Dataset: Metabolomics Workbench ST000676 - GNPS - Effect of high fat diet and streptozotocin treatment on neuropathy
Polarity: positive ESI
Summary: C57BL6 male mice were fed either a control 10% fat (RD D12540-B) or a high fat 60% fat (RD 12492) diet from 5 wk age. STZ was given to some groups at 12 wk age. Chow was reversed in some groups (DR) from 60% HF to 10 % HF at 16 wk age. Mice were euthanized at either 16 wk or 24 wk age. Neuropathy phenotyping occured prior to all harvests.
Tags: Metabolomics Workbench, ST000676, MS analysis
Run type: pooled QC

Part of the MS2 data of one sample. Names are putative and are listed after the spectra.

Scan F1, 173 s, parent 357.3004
(69.070,55) (71.087,34) (81.070,67)[C6H9+] (83.086,41)[C6H11+] (95.085,54)[C7H11+] (97.101,43)[C7H13+] (107.084,33) (121.101,92)[C9H13+] (123.113,37) (135.115,75) (149.132,82)[C11H17+] (163.145,32) (165.160,36) (177.166,33) (203.073,32) (247.240,339) (265.250,589) (283.263,151)[C18H35O2+ loss of C3H6O2] (293.285,52) (339.290,722)[C21H39O3+ loss of H2O] (340.348,59) (357.300,1000)[precursor]
Scan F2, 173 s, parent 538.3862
(86.098,6) (104.107,41)[C5H14NO+] (125.000,7) (184.073,187)[C5H15NO4P+] (258.109,5) (355.323,13) (461.299,7) (520.377,103)[C27H55NO6P+ loss of H2O] (536.677,8) (538.387,1000)[precursor]
Scan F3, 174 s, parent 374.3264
(67.055,21) (69.072,27) (81.071,27) (83.085,27) (95.086,37) (97.101,28) (109.101,35) (121.102,81)[C9H13+] (123.116,29) (135.116,78)[C10H15+] (149.132,50)[C11H17+] (151.148,28) (153.129,26) (163.148,24) (165.163,22) (177.162,32) (247.242,245)[C18H31+] (265.253,695)[C18H33O+] (283.263,88)[C18H35O2+ loss of C3H9NO2] (339.290,966)[C21H39O3+ loss of H2O + NH3] (357.301,1000)[C21H41O4+ loss of NH3] (374.327,275)[precursor]
Scan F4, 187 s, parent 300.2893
(69.071,30) (81.070,30) (83.087,30) (85.101,28) (109.101,31) (121.101,49)[C9H13+] (135.117,79)[C10H15+] (139.112,34) (149.132,67)[C11H17+] (153.126,46) (157.123,28) (163.148,50)[C12H19+] (167.141,41) (177.164,38) (181.155,28) (185.155,40) (191.178,30) (247.242,237)[C18H31+ loss of 2 H2O + NH3] (265.252,436)[C18H33O+ loss of H2O + NH3] (283.175,87) (283.263,1000)[C18H35O2+ loss of NH3] (300.289,146)[precursor]
Scan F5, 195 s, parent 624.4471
(165.091,354)[C10H13O2+] (431.389,1000)[C29H51O2+] (607.422,152)[C35H59O8+ loss of NH3] (624.448,736)[precursor]
Scan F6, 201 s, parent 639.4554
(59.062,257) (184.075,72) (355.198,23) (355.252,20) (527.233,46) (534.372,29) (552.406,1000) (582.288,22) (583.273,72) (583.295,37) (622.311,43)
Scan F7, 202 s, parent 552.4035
(104.107,35)[C5H14NO+] (125.000,6) (184.073,167)[C5H15NO4P+] (258.108,5) (369.336,10)[C23H45O3+] (534.391,101)[C28H57NO6P+ loss of H2O] (550.644,9) (552.402,1000)[precursor]
Scan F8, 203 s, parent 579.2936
(184.073,68) (301.140,1000)[C16H22NaO4+] (561.408,48) (579.291,226)[precursor]
Scan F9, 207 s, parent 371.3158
(55.059,30) (57.073,48) (59.062,61) (71.086,56)[C5H11+] (83.049,55)[C5H7O+] (88.110,51) (101.060,165)[C5H9O2+] (111.044,282)[C6H7O2+] (129.054,1000)[C6H9O3+] (147.063,246) (166.949,29) (241.179,243)[C14H25O3+] (259.189,260)[C14H27O4+] (268.978,100) (330.259,29) (354.350,22) (371.315,940)[precursor]
Scan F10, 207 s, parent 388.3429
(57.072,23) (71.086,34) (83.050,26) (101.060,92)[C5H9O2+] (111.043,163)[C6H7O2+] (129.054,518)[C6H9O3+] (147.065,174)[C6H11O4+] (241.180,160) (259.190,244)[C14H27O4+] (371.316,1000)[C22H43O4+ loss of NH3] (388.342,147)[precursor]
Scan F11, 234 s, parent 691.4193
(301.140,327)[C16H22NaO4+] (413.265,1000)[C24H38NaO4+] (691.414,363)[precursor]
Scan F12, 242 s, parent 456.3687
(97.101,24) (109.100,20) (127.075,34) (135.116,21) (189.162,20) (315.303,183)[C23H39+] (317.322,73)[C23H41+] (333.315,436)[C23H41O+] (335.330,71)[C23H43O+] (343.299,30) (351.326,555)[C23H43O2+] (361.310,157)[C24H41O2+ loss of C2H9NO3] (377.346,37) (379.320,87)[C24H43O3+ loss of C2H7NO2] (395.350,85)[C25H47O3+ loss of CH3NO2] (415.274,67) (421.330,80)[C26H45O4+ loss of H2O + NH3] (439.343,1000)[C26H47O5+ loss of NH3] (456.368,567)[precursor]

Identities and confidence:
F1 (357.3004): [M+H]+ of MG 18:1, C21H40O4; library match, given at the level the spectrum supports. Belongs to monoacylglycerol. Co-elutes with F3, which gives this ion as a fragment: possibly formed in the source.
F2 (538.3862): Fragments are those of a lysophosphatidylcholine. Mass fits LPC 19:0, C27H56NO7P, as [M+H]+. The spectrum gives chain length, not branching or attachment site.
F3 (374.3264): [M+NH4]+ of MG 18:1, C21H40O4.
F4 (300.2893): Composition C18H38NO2+; not identified further.
F5 (624.4471): Ion C35H62NO8+, likely [M+NH4]+ of C35H58O8; structure open. Class: Prenol lipids.
Structure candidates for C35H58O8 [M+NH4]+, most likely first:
  Cc1c(C)c2c(c(C)c1OC1OC(C(=O)O)C(O)C(O)C1O)CCC(C)(CCCC(C)CCCC(C)CCCC(C)C)O2 (in silico), p=0.23
  not listed, p=0.77
F6 (639.4554): Unassigned.
F7 (552.4035): lysophosphatidylcholine; LPC 20:0; C28H58NO7P; [M+H]+. Possibly an in-source product of F6.
F8 (579.2936): Composition C32H44NaO8+; not identified further.
F9 (371.3158): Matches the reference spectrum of Di(2-ethylhexyl) adipate. Formula C22H42O4, ion [M+H]+, structure CCCCC(CC)COC(=O)CCCCC(=O)OCC(CC)CCCC. Regioisomers cannot be ruled out by MS2. (Fatty Acyls) Co-elutes with F10, which gives this ion as a fragment: possibly formed in the source.
F10 (388.3429): Composition C22H46NO4+; not identified further. Class: Fatty Acyls.
F11 (691.4193): Composition C40H60NaO8+; not identified further.
F12 (456.3687): Ion C26H50NO5+, likely [M+NH4]+ of C26H46O5; structure open. Class: Fatty Acyls.
Structure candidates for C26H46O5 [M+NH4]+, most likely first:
  CCCCCCCCCCCCCCCCCC=C1CC(CO)(COC(C)=O)OC1=O, p=0.46
  not listed, p=0.54
